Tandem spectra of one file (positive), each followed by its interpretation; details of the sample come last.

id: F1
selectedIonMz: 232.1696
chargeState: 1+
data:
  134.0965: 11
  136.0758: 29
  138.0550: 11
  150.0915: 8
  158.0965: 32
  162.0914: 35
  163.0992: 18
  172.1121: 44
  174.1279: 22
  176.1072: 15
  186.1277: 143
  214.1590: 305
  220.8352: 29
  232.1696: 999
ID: Ion C15H22NO+, likely [M+H]+ of C15H21NO; structure open. (p = 0.92). Retention time: 4.1 min.
Peaks: 136.0758: C8H10NO+ loss of C7H12 | 158.0965: C11H12N+ loss of C4H10O | 162.0914: C10H12NO+ loss of C5H10 | 172.1121: C12H14N+ loss of C3H8O | 174.1279: C12H16N+ loss of C3H6O | 176.1072: C11H14NO+ loss of C4H8 | 186.1277: C13H16N+ loss of C2H6O | 214.1590: C15H20N+ loss of H2O | 232.1696: C15H22NO+ precursor

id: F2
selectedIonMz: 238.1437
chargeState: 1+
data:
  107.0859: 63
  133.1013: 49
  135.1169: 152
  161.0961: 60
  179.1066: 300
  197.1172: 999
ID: The ion is C13H20NO3+. (p = 0.91). Retention time: 4.3 min.
Peaks: 107.0859: C8H11+ | 133.1013: C10H13+ | 135.1169: C10H15+ | 161.0961: C11H13O+ loss of C2H7NO2 | 179.1066: C11H15O2+ loss of C2H5NO | 197.1172: C11H17O3+ loss of C2H3N

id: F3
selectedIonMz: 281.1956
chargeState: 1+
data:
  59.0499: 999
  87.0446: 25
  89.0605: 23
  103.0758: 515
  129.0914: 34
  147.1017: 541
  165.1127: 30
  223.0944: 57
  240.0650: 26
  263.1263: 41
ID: Ion C13H29O6+, likely [M+H]+ of C13H28O6; structure open. Likely class: Organooxygen compounds. (p = 0.99). Retention time: 4.1 min.
Peaks: 59.0499: C3H7O+ | 103.0758: C5H11O2+ | 147.1017: C7H15O3+
Structure candidates for C13H28O6 [M+H]+, most likely first: COCCOCCOCCOCC(C)OCCOC (in silico), p=0.06 | COCCOCCOCCOCC(C)OCC(C)O (in silico), p=0.06 | none of these, p=0.88

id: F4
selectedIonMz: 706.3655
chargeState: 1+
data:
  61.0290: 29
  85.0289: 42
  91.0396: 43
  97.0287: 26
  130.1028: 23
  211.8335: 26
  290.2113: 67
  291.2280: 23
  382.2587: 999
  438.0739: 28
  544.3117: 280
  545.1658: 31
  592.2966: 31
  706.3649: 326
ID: Ion C43H49FN3O5+; neutral C43H48FN3O5, RDBE 21; structure open. Retention time: 4.0 min.
Peaks: 85.0289: C4H5O2+ | 91.0396: C3H7O3+ | 290.2113: C18H28NO2+ | 382.2587: C21H36NO5+ | 544.3117: C37H39FN3+ | 706.3649: C43H49FN3O5+ precursor

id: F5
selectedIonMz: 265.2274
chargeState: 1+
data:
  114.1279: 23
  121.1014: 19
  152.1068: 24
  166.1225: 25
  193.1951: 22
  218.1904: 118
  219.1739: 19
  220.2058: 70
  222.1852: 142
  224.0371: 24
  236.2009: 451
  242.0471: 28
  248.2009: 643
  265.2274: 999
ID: The ion is C16H29N2O+. (p = 0.94). Retention time: 4.3 min.
Peaks: 218.1904: C15H24N+ loss of CH5NO | 220.2058: C15H26N+ loss of CH3NO | 222.1852: C14H24NO+ loss of C2H5N | 236.2009: C15H26NO+ loss of CH3N | 248.2009: C16H26NO+ loss of NH3 | 265.2274: C16H29N2O+ precursor

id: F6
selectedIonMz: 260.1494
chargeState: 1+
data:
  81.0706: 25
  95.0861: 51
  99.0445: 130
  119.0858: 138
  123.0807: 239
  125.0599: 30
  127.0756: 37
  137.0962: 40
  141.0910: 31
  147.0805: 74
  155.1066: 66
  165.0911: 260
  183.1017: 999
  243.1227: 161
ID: The ion is C12H22NO5+. (p = 1.00). Retention time: 4.5 min.
Peaks: 95.0861: C7H11+ | 99.0445: C5H7O2+ | 119.0858: C9H11+ | 123.0807: C8H11O+ | 137.0962: C9H13O+ | 147.0805: C10H11O+ | 155.1066: C9H15O2+ | 165.0911: C10H13O2+ loss of C2H9NO3 | 183.1017: C10H15O3+ loss of C2H7NO2 | 243.1227: C12H19O5+ loss of NH3

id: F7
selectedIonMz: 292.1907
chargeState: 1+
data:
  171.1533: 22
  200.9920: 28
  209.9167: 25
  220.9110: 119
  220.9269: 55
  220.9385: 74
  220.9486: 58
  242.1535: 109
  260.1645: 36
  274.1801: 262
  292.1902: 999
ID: The ion is C17H26NO3+. (p = 0.96). Retention time: 4.4 min.
Peaks: 242.1535: C16H20NO+ loss of CH6O2 | 260.1645: C16H22NO2+ loss of CH4O | 274.1801: C17H24NO2+ loss of H2O | 292.1902: C17H26NO3+ precursor
Structure candidates for C17H25NO3 [M+H]+, most likely first: Lyconnotine, COC(=O)C(C)CC12C3=CCC(O)C1CCCN2CC=C3, p=0.46 | Annopodine, COC(=O)C1=C2CC3CN4CCCC(C(O)C1)C24CC3C, p=0.19 | COC(=O)C1CC(O)C2CCCN3CC4C=C1C23CC4C, p=0.04 | none of these, p=0.31

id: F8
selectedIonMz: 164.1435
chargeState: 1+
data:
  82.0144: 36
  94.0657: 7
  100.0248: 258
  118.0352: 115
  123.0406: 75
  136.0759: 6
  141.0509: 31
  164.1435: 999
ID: No annotation. Retention time: 4.5 min.

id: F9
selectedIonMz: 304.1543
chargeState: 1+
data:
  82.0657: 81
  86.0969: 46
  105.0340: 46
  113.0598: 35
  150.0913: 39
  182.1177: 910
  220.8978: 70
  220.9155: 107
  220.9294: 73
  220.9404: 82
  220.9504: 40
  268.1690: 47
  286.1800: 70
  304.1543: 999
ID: Ion C17H22NO4+, likely [M+H]+ of C17H21NO4; structure open. Likely class: Benzene and substituted derivatives. (p = 0.96). Retention time: 3.9 min.
Peaks: 82.0657: C5H8N+ | 86.0969: C5H12N+ | 105.0340: C7H5O+ | 150.0913: C9H12NO+ | 182.1177: C10H16NO2+ | 304.1543: C17H22NO4+ precursor
Structure candidates for C17H21NO4 [M+H]+, most likely first: Cocaine, COC(=O)C1C(OC(=O)c2ccccc2)CC2CCC1N2C, p=0.35 | CCOC(=O)C1C2CCC(CC1OC(=O)c1ccccc1)N2, p=0.08 | COC(=O)C1(OC(=O)c2ccccc2)CC2CCC(C1)N2C, p=0.03 | none of these, p=0.54

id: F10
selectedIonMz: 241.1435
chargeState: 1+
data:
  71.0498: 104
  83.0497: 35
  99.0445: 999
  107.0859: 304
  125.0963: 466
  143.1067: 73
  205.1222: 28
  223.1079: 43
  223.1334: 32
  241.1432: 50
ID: Ion C13H21O4+, likely [M+H]+ of C13H20O4; structure open. (p = 0.83). Retention time: 4.2 min.
Peaks: 71.0498: C4H7O+ | 99.0445: C5H7O2+ | 107.0859: C8H11+ | 125.0963: C8H13O+ | 143.1067: C8H15O2+ loss of C5H6O2 | 241.1432: C13H21O4+ precursor
Structure candidates for C13H20O4 [M+H]+, most likely first: 6,6-dimethylundecane-2,5,7,10-tetrone, CC(=O)CCC(=O)C(C)(C)C(=O)CCC(C)=O (in silico), p=0.13 | tridecane-2,5,9,12-tetrone, CC(=O)CCC(=O)CCCC(=O)CCC(C)=O, p=0.08 | CC12CCC3(OO1)C(C)(C)CCC(=O)C3(C)O2, p=0.03 | none of these, p=0.76

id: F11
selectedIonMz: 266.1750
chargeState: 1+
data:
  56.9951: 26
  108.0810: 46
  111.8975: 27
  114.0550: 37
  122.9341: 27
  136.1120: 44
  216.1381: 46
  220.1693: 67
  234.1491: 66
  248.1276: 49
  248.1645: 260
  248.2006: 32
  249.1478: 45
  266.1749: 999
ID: The ion is C15H24NO3+. (p = 0.98). Retention time: 4.1 min.
Peaks: 108.0810: C7H10N+ | 114.0550: C5H8NO2+ | 136.1120: C9H14N+ | 216.1381: C14H18NO+ loss of CH6O2 | 220.1693: C14H22NO+ loss of CH2O2 | 234.1491: C14H20NO2+ loss of CH4O | 248.1645: C15H22NO2+ loss of H2O | 266.1749: C15H24NO3+ precursor

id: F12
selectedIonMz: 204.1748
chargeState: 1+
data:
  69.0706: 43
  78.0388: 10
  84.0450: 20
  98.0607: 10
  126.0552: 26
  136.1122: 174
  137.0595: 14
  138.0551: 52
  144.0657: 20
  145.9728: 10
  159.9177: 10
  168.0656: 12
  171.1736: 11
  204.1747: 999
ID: The ion is C14H22N+. (p = 0.95). Retention time: 4.0 min.
Peaks: 69.0706: C5H9+ | 136.1122: C9H14N+ loss of C5H8 | 204.1747: C14H22N+ precursor

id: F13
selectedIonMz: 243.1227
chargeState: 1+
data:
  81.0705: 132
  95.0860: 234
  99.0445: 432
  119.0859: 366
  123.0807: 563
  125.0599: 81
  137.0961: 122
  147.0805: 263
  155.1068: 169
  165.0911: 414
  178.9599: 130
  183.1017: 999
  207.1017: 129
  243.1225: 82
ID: The ion is C12H19O5+. (p = 1.00). Retention time: 4.6 min.
Peaks: 81.0705: C6H9+ | 95.0860: C7H11+ | 99.0445: C5H7O2+ | 119.0859: C9H11+ | 123.0807: C8H11O+ | 125.0599: C7H9O2+ | 137.0961: C9H13O+ | 147.0805: C10H11O+ loss of C2H8O4 | 155.1068: C9H15O2+ loss of C3H4O3 | 165.0911: C10H13O2+ loss of C2H6O3 | 183.1017: C10H15O3+ loss of C2H4O2 | 207.1017: C12H15O3+ loss of 2 H2O | 243.1225: C12H19O5+ precursor

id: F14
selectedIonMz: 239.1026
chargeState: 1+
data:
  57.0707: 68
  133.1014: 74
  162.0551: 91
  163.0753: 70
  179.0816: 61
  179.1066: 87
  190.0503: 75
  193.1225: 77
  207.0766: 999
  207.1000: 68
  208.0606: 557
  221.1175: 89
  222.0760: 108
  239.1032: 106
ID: The ion is C11H15N2O4+. (p = 1.00). Retention time: 4.0 min.
Peaks: 57.0707: C4H9+ | 133.1014: C10H13+ | 162.0551: C9H8NO2+ loss of C2H7NO2 | 163.0753: C10H11O2+ loss of CH4N2O2 | 179.0816: C9H11N2O2+ loss of C2H4O2 | 190.0503: C10H8NO3+ loss of CH7NO | 207.0766: C10H11N2O3+ loss of CH4O | 208.0606: C10H10NO4+ loss of CH5N | 222.0760: C11H12NO4+ loss of NH3 | 239.1032: C11H15N2O4+ precursor

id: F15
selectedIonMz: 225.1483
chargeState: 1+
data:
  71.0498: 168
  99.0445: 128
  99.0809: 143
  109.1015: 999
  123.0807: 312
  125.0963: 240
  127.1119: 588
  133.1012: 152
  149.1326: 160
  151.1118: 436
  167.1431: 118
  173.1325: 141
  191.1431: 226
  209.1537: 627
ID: The ion is C13H21O3+. (p = 1.00). Retention time: 4.6 min.
Peaks: 71.0498: C4H7O+ | 99.0445: C5H7O2+ | 99.0809: C6H11O+ | 109.1015: C8H13+ | 123.0807: C8H11O+ | 125.0963: C8H13O+ | 127.1119: C8H15O+ loss of C5H6O2 | 133.1012: C10H13+ loss of C3H8O3 | 149.1326: C11H17+ loss of C2H4O3 | 151.1118: C10H15O+ loss of C3H6O2 | 167.1431: C11H19O+ loss of C2H2O2

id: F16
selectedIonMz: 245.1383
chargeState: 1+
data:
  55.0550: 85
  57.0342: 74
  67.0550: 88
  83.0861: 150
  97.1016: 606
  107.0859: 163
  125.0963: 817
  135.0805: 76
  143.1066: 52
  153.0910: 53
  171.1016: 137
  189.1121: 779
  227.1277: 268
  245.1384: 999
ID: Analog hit: Diethyl 2-methyl-3-oxosuccinate | CCOC(=O)C(=O)C(C)C(=O)OCC | [M+H]+ | delta +42.0470 | +C3H6. 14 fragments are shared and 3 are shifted. Formula C12H20O5, [M+H]+. The scaffold is a hypothesis. Retention time: 4.1 min.
Peaks: 55.0550: C4H7+ | 57.0342: C3H5O+ | 67.0550: C5H7+ | 83.0861: C6H11+ | 97.1016: C7H13+ | 107.0859: C8H11+ | 125.0963: C8H13O+ | 135.0805: C9H11O+ | 153.0910: C9H13O2+ loss of C3H8O3 | 171.1016: C9H15O3+ loss of C3H6O2 | 189.1121: C9H17O4+ loss of C3H4O | 245.1384: C12H21O5+ precursor

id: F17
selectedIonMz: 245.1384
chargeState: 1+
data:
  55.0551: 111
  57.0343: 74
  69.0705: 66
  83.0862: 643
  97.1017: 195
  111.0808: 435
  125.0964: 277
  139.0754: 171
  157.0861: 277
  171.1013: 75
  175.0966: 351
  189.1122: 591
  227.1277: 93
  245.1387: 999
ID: Ion C12H21O5+, likely [M+H]+ of C12H20O5; structure open. (p = 0.82). Retention time: 4.5 min.
Peaks: 55.0551: C4H7+ | 57.0343: C3H5O+ | 69.0705: C5H9+ | 83.0862: C6H11+ | 97.1017: C7H13+ | 111.0808: C7H11O+ | 125.0964: C8H13O+ | 139.0754: C8H11O2+ | 157.0861: C8H13O3+ loss of C4H8O2 | 171.1013: C9H15O3+ loss of C3H6O2 | 175.0966: C8H15O4+ loss of C4H6O | 189.1122: C9H17O4+ loss of C3H4O | 227.1277: C12H19O4+ loss of H2O | 245.1387: C12H21O5+ precursor

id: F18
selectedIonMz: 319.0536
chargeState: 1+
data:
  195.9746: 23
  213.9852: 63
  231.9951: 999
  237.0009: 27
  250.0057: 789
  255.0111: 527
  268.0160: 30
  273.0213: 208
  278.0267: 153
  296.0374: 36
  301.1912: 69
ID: Not annotated. Retention time: 4.1 min.

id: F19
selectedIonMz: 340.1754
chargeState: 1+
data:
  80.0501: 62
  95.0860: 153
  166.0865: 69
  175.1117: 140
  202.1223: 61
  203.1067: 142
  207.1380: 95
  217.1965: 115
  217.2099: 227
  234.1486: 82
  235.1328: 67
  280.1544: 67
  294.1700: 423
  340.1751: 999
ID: Ion C17H26NO6+, likely [M+H]+ of C17H25NO6; structure open. Likely class: Carboxylic acids and derivatives. (p = 0.94). Retention time: 4.6 min.
Peaks: 80.0501: C5H6N+ | 95.0860: C7H11+ | 166.0865: C9H12NO2+ | 175.1117: C12H15O+ | 202.1223: C13H16NO+ | 203.1067: C13H15O2+ | 207.1380: C13H19O2+ | 234.1486: C14H20NO2+ | 235.1328: C14H19O3+ | 280.1544: C15H22NO4+ loss of C2H4O2 | 294.1700: C16H24NO4+ loss of CH2O2 | 340.1751: C17H26NO6+ precursor

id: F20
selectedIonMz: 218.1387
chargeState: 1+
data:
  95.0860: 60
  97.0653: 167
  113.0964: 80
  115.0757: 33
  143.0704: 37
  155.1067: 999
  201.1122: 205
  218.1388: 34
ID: The ion is C10H20NO4+. (p = 1.00). Retention time: 4.3 min.
Peaks: 95.0860: C7H11+ | 97.0653: C6H9O+ | 113.0964: C7H13O+ | 155.1067: C9H15O2+ loss of CH5NO2 | 201.1122: C10H17O4+ loss of NH3 | 218.1388: C10H20NO4+ precursor

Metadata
Species named by the depositors: Synechococcus and Environmental
Mass spectrometer: Q-Exactive HF
Preparation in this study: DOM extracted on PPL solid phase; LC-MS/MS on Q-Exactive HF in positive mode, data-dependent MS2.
Method: Q-Exactive HF, positive mode, MS2
Study: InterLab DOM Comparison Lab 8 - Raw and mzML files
Keywords: InterLab DOM Samples
MassIVE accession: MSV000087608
